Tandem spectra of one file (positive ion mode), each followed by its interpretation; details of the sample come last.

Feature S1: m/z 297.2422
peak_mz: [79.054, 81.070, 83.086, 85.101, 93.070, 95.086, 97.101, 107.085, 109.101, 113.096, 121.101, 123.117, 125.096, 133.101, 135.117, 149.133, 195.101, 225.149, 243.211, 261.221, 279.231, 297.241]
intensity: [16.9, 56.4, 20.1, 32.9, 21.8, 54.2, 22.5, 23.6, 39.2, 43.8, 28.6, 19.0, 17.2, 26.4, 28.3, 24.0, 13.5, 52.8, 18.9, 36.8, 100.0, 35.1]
annotation: ["C6H7+", "C6H9+", "C6H11+", "C6H13+", "C7H9+", "C7H11+", "C7H13+", "C8H11+ (C10H22O3 lost)", "C8H13+ (C10H20O3 lost)", "C7H13O+ (C11H20O2 lost)", "C9H13+ (C9H20O3 lost)", "C9H15+ (C9H18O3 lost)", "C8H13O+ (C10H20O2 lost)", "C10H13+ (C8H20O3 lost)", "C10H15+ (C8H18O3 lost)", "C11H17+ (C7H16O3 lost)", null, "C13H21O3+ (C5H12 lost)", "C18H27+ (3 H2O lost)", "C18H29O+ (2 H2O lost)", "C18H31O2+ (H2O lost)", "C18H33O3+ precursor"]
Assignment: The ion is C18H33O3+. RT 296 s.

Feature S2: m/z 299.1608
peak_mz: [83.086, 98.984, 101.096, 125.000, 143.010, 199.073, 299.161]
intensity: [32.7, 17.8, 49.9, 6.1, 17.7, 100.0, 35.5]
annotation: ["C6H11+", "H4O4P+", "C6H13O+ (C6H15O5P lost)", null, "C2H8O5P+ (C10H20O lost)", "C6H16O5P+ (C6H12O lost)", "C12H28O6P+ precursor"]
Assignment: Formula C12H27O6P, ion [M+H]+. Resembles Bis(2-butoxyethyl) hydrogen phosphate (CCCCOCCOP(=O)(O)OCCOCCCC) but not peak for peak; possibly an isomer. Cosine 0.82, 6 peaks. RT 316 s.

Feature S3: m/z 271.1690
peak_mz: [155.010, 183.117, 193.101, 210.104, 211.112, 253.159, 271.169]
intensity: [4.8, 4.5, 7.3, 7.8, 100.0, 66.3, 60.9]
annotation: [null, "C14H15+ (C4H8O2 lost)", "C15H13+ (C3H10O2 lost)", null, "C15H15O+ (C3H8O lost)", "C18H21O+ (H2O lost)", "C18H23O2+ precursor"]
Assignment: The ion is C18H23O2+. RT 293 s.

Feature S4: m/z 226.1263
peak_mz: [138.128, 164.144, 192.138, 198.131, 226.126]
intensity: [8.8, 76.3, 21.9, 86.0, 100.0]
annotation: ["C9H16N+ (C3H4OS lost)", "C11H18N+ (CH2OS lost)", "C12H18NO+ (H2S lost)", "C11H20NS+ (CO lost)", "C12H20NOS+ precursor"]
Assignment: Likely formula C12H19NOS ([M+H]+, ion C12H20NOS+). RT 270 s.

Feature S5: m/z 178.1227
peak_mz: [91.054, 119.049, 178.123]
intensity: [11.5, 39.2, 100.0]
annotation: ["C7H7+ (C4H9NO lost)", "C8H7O+ (C3H9N lost)", "C11H16NO+ precursor"]
Assignment: The ion is C11H16NO+. RT 289 s.

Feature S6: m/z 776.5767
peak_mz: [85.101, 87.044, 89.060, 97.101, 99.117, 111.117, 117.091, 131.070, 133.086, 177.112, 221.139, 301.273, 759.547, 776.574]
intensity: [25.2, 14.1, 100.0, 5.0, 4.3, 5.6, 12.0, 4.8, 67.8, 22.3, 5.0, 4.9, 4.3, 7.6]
annotation: ["C6H13+", "C4H7O2+", "C4H9O2+", "C7H13+", "C7H15+", "C8H15+", "C6H13O2+", "C6H11O3+", "C6H13O3+", "C8H17O4+", "C10H21O5+", "C18H37O3+", "C38H79O14+ (NH3 lost)", "C38H82NO14+ precursor"]
Assignment: Likely formula C38H78O14 ([M+NH4]+, ion C38H82NO14+). Likely class: Organooxygen compounds. RT 318 s.
Chance of each structure for C38H78O14 [M+NH4]+: CCCCCCCCCCCCOCCOCCOCCOCCOCCOCCOCCOCCOCCOCCOCCOCCOCCO 30%; other 70%

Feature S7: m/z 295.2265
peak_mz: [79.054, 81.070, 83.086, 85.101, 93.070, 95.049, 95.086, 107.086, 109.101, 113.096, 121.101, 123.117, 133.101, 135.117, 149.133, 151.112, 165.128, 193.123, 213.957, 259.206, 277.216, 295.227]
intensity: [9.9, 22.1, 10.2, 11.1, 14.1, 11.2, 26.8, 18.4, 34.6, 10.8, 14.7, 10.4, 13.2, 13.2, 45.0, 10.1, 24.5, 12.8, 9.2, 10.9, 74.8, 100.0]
annotation: ["C6H7+", "C6H9+", "C6H11+", "C6H13+", "C7H9+", "C6H7O+", "C7H11+", "C8H11+ (C10H20O3 lost)", "C8H13+ (C10H18O3 lost)", "C7H13O+ (C11H18O2 lost)", "C9H13+ (C9H18O3 lost)", "C9H15+ (C9H16O3 lost)", "C10H13+ (C8H18O3 lost)", "C10H15+ (C8H16O3 lost)", "C11H17+ (C7H14O3 lost)", "C10H15O+ (C8H16O2 lost)", "C11H17O+ (C7H14O2 lost)", "C12H17O2+ (C6H14O lost)", null, "C18H27O+ (2 H2O lost)", "C18H29O2+ (H2O lost)", "C18H31O3+ precursor"]
Assignment: The ion is C18H31O3+. RT 306 s.

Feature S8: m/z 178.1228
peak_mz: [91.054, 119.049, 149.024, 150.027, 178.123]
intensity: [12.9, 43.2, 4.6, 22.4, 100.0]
annotation: ["C7H7+ (C4H9NO lost)", "C8H7O+ (C3H9N lost)", null, null, "C11H16NO+ precursor"]
Assignment: The ion is C11H16NO+. RT 262 s.

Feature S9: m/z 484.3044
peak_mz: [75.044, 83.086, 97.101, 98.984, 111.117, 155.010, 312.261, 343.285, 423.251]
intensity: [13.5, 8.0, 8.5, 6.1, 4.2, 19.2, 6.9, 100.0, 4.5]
annotation: ["C3H7O2+", "C6H11+", "C7H13+", "H4O4P+", "C8H15+", "C3H8O5P+", null, "C20H39O4+ (C2H8NO4P lost)", "C20H40O7P+ (C2H7NO lost)"]
Assignment: The ion is C22H47NO8P+. Likely class: Glycerophospholipids. RT 298 s.

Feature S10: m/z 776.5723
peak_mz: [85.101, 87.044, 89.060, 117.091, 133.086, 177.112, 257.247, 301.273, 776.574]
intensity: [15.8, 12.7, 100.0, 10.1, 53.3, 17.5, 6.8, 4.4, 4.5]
annotation: ["C6H13+", "C4H7O2+", "C4H9O2+", "C6H13O2+", "C6H13O3+", "C8H17O4+", "C16H33O2+", "C18H37O3+", "C38H82NO14+ precursor"]
Assignment: Likely formula C38H78O14 ([M+NH4]+, ion C38H82NO14+). Likely class: Organooxygen compounds. RT 325 s.
Chance of each structure for C38H78O14 [M+NH4]+: CCCCCCCCCCCCOCCOCCOCCOCCOCCOCCOCCOCCOCCOCCOCCOCCOCCO 30%; other 70%

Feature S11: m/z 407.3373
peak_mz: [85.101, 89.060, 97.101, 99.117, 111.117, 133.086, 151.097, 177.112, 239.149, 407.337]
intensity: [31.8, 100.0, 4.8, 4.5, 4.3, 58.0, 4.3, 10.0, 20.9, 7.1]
annotation: ["C6H13+", null, "C7H13+", "C7H15+", "C8H15+", null, "C6H15O4+", null, "C10H23O6+ (C12H24 lost)", "C22H47O6+ precursor"]
Assignment: [M+H]+, C22H46O6, CCCCCCCCCCCCOCCOCCOCCOCCOCCO, Laureth-5 [level 2] Branching and double-bond position are not determined by this spectrum. Belongs to Organooxygen compounds. RT 322 s.

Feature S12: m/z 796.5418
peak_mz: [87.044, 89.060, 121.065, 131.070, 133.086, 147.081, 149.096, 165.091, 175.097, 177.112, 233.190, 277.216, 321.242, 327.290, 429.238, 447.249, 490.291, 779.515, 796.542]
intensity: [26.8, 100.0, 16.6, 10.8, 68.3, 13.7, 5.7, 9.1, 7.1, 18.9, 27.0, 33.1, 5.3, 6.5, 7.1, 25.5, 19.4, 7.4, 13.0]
annotation: ["C4H7O2+", "C4H9O2+", "C8H9O+", "C6H11O3+", "C6H13O3+", "C10H11O+", "C10H13O+", "C10H13O2+", "C8H15O4+", "C8H17O4+", "C16H25O+", "C18H29O2+", "C20H33O3+", "C20H39O3+", null, "C21H37NO9+•", null, "C40H75O14+ (NH3 lost)", "C40H78NO14+ precursor"]
Assignment: The ion is C40H78NO14+. Likely class: Benzene and substituted derivatives. RT 312 s.

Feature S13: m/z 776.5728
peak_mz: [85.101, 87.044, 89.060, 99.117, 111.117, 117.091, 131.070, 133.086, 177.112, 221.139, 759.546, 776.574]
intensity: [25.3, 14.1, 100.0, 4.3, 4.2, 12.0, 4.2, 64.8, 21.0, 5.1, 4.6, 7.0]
annotation: ["C6H13+", "C4H7O2+", "C4H9O2+", "C7H15+", "C8H15+", "C6H13O2+", "C6H11O3+", "C6H13O3+", "C8H17O4+", "C10H21O5+", "C38H79O14+ (NH3 lost)", "C38H82NO14+ precursor"]
Assignment: Likely formula C38H78O14 ([M+NH4]+, ion C38H82NO14+). Likely class: Organooxygen compounds. RT 319 s.
Chance of each structure for C38H78O14 [M+NH4]+: CCCCCCCCCCCCOCCOCCOCCOCCOCCOCCOCCOCCOCCOCCOCCOCCOCCO 30%; other 70%

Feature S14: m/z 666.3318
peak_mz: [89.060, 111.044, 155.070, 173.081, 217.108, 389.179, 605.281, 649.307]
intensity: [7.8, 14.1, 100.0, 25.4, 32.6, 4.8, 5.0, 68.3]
annotation: ["C4H9O2+", "C6H7O2+", "C8H11O3+", "C8H13O4+", "C10H17O5+", "C18H29O9+", "C28H45O14+ (C2H7NO lost)", "C30H49O15+ (NH3 lost)"]
Assignment: Likely formula C30H48O15 ([M+NH4]+, ion C30H52NO15+). Likely class: Carboxylic acids and derivatives. RT 271 s.
Chance of each structure for C30H48O15 [M+NH4]+: O=C1CCCCC(=O)OCCOCCOC(=O)CCCCC(=O)OCCOCCOC(=O)CCCCC(=O)OCCOCCO1 (in silico) 21%; other 79%

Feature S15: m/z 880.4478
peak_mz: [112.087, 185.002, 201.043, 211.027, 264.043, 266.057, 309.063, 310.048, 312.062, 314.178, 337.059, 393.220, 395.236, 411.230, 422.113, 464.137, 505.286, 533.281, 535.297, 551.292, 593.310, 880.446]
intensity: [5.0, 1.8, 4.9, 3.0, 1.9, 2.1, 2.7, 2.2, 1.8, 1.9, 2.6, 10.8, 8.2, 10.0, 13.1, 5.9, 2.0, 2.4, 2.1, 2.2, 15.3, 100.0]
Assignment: Unknown. RT 276 s.

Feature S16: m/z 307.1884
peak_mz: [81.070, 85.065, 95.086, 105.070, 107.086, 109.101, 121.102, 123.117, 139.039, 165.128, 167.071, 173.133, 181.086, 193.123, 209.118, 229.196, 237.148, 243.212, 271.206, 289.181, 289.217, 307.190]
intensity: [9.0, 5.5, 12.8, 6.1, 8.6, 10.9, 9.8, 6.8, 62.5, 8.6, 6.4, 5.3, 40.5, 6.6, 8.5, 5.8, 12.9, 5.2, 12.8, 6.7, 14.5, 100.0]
annotation: ["C6H9+", "C5H9O+", "C7H11+", "C8H9+", "C8H11+", "C8H13+ (C8H15NaO4 lost)", "C9H13+ (C7H15NaO4 lost)", "C9H15+ (C7H13NaO4 lost)", "C7H7O3+ (C9H21NaO lost)", "C11H17O+ (C5H11NaO3 lost)", "C9H11O3+ (C7H17NaO lost)", "C13H17+ (C3H11NaO4 lost)", "C10H13O3+ (C6H15NaO lost)", "C12H17O2+ (C4H11NaO2 lost)", "C12H17O3+ (C4H11NaO lost)", null, "C14H21O3+ (C2H7NaO lost)", null, null, null, null, "C16H28NaO4+ precursor"]
Assignment: The ion is C16H28NaO4+. This ion alone may not settle the call. RT 295 s.

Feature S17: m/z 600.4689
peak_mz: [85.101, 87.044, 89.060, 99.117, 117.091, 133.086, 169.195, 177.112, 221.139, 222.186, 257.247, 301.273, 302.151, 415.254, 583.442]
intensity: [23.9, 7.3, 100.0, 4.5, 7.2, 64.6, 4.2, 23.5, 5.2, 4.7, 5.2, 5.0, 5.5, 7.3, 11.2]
annotation: ["C6H13+", "C4H7O2+", "C4H9O2+", "C7H15+", "C6H13O2+", "C6H13O3+", "C12H25+", "C8H17O4+", "C10H21O5+", "C14H24NO+", "C16H33O2+", "C18H37O3+", null, "C18H39O10+ (C12H27N lost)", "C30H63O10+ (NH3 lost)"]
Assignment: Likely formula C30H62O10 ([M+NH4]+, ion C30H66NO10+). Likely class: Organooxygen compounds. RT 324 s.
Chance of each structure for C30H62O10 [M+NH4]+: CCCCCCCCCCOCC(C)OCC(C)OCCOCCOCCOCCOCCOCCOCCO 51%; Polidocanol, CCCCCCCCCCCCOCCOCCOCCOCCOCCOCCOCCOCCOCCO 3%; other 46%

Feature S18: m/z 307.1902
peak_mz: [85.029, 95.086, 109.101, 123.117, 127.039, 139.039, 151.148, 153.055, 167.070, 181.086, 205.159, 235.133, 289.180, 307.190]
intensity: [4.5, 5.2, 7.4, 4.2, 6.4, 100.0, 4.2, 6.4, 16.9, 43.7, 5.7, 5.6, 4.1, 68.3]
annotation: ["C4H5O2+", "C7H11+", "C8H13+ (C10H14O4 lost)", "C9H15+ (C9H12O4 lost)", "C6H7O3+ (C12H20O lost)", "C7H7O3+ (C11H20O lost)", "C11H19+ (C7H8O4 lost)", "C8H9O3+ (C10H18O lost)", "C9H11O3+ (C9H16O lost)", "C10H13O3+ (C8H14O lost)", "C14H21O+ (C4H6O3 lost)", "C14H19O3+ (C4H8O lost)", "C18H25O3+ (H2O lost)", "C18H27O4+ precursor"]
Assignment: Formula only (level 4): ion C18H27O4+; adduct uncertain. RT 311 s.

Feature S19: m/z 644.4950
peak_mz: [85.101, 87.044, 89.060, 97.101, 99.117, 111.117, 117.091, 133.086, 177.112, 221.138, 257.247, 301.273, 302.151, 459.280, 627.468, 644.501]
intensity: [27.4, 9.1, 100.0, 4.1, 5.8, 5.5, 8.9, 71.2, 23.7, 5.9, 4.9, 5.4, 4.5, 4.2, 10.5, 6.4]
annotation: ["C6H13+", "C4H7O2+", "C4H9O2+", "C7H13+", "C7H15+", "C8H15+", "C6H13O2+", "C6H13O3+", "C8H17O4+", "C10H21O5+", "C16H33O2+", "C18H37O3+", null, "C20H43O11+ (C12H27N lost)", "C32H67O11+ (NH3 lost)", "C32H70NO11+ precursor"]
Assignment: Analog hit: Polidocanol | CCCCCCCCCCCCOCCOCCOCCOCCOCCOCCOCCOCCOCCO | [M+NH4]+ | delta +44.0262 | +C2H4O. Ion C32H70NO11+, neutral C32H66O11. Treat the relationship as a lead only. RT 321 s.

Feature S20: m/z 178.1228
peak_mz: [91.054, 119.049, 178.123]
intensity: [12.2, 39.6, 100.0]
annotation: ["C7H7+ (C4H9NO lost)", "C8H7O+ (C3H9N lost)", "C11H16NO+ precursor"]
Assignment: The ion is C11H16NO+. RT 274 s.
Chance of each structure for C11H16NO [M]+: trimethyl(phenacyl)azanium, C[N+](C)(C)CC(=O)c1ccccc1 15%; (2-formylphenyl)methyl-trimethylazanium, C[N+](C)(C)Cc1ccccc1C=O 5%; other 80%

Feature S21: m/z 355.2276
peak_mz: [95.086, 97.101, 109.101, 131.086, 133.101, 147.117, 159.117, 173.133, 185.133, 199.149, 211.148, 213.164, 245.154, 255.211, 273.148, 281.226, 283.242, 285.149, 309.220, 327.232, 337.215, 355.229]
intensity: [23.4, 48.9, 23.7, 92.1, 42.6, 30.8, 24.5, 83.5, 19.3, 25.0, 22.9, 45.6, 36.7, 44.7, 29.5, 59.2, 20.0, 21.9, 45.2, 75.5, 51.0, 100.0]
annotation: ["C7H11+", "C7H13+", "C8H13+", "C10H11+", "C10H13+", "C11H15+", "C12H15+ (C11H16O3 lost)", "C13H17+ (C10H14O3 lost)", "C14H17+ (C9H14O3 lost)", "C15H19+ (C8H12O3 lost)", "C16H19+ (C7H12O3 lost)", "C16H21+ (C7H10O3 lost)", "C16H21O2+ (C7H10O lost)", "C19H27+ (C4H4O3 lost)", "C17H21O3+ (C6H10 lost)", "C21H29+ (C2H2O3 lost)", "C21H31+ (C2O3 lost)", "C18H21O3+ (C5H10 lost)", "C22H29O+ (CH2O2 lost)", "C22H31O2+ (CO lost)", "C23H29O2+ (H2O lost)", "C23H31O3+ precursor"]
Assignment: The ion is C23H31O3+. RT 286 s.

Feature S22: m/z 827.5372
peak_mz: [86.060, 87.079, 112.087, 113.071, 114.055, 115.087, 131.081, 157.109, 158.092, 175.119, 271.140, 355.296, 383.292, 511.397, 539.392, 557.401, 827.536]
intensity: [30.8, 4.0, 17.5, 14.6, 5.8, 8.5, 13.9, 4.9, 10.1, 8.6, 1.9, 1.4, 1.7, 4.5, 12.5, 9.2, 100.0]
annotation: ["C4H8NO+", null, "C5H10N3+", "C5H9N2O+", "C5H8NO2+", "C5H11N2O+", "C5H11N2O2+", "C6H13N4O+", "C6H12N3O2+", "C6H15N4O2+", null, "C20H39N2O3+", null, null, null, null, "C38H71N10O10+ precursor"]
Assignment: Likely formula C38H70N10O10 ([M+H]+, ion C38H71N10O10+). RT 279 s.

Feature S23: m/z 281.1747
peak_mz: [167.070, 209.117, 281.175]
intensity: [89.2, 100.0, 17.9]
annotation: ["C9H11O3+ (C7H14O lost)", "C12H17O3+ (C4H8O lost)", "C16H25O4+ precursor"]
Assignment: The ion is C16H25O4+. RT 280 s.

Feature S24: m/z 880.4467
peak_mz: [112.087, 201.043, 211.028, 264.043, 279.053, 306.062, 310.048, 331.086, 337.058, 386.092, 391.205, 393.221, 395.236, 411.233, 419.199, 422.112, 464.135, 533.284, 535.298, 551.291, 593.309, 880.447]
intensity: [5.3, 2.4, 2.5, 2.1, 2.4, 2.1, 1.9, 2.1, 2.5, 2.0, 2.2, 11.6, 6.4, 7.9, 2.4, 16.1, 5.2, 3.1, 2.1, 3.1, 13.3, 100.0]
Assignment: No annotation. RT 271 s.

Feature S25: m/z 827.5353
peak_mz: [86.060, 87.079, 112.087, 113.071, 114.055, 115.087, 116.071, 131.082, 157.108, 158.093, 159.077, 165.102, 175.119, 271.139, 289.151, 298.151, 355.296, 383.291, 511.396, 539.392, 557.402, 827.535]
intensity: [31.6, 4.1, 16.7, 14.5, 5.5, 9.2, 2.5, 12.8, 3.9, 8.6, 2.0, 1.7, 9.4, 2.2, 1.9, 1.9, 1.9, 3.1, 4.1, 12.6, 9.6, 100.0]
annotation: ["C4H8NO+", null, "C5H10N3+", "C5H9N2O+", "C5H8NO2+", "C5H11N2O+", "C5H10NO2+", "C5H11N2O2+", "C6H13N4O+", "C6H12N3O2+", "C6H11N2O3+", "C9H13N2O+", "C6H15N4O2+", null, null, null, "C20H39N2O3+", null, null, null, null, "C38H71N10O10+ precursor"]
Assignment: Likely formula C38H70N10O10 ([M+H]+, ion C38H71N10O10+). RT 267 s.

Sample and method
Source: Amycolatopsis
Acquired on: Q-Exactive
Study design: Non-targeted MS/MS profiling of extracts from Amycolatopsis cell cultures, with blank runs included.
Preparation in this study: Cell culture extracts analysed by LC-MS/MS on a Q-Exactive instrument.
Material: cell culture extract
Method: Q-Exactive LC-MS/MS
Title: Amycolatopsis Extracts
Tags: Amycolatopsis, LC-MS/MS, extracts
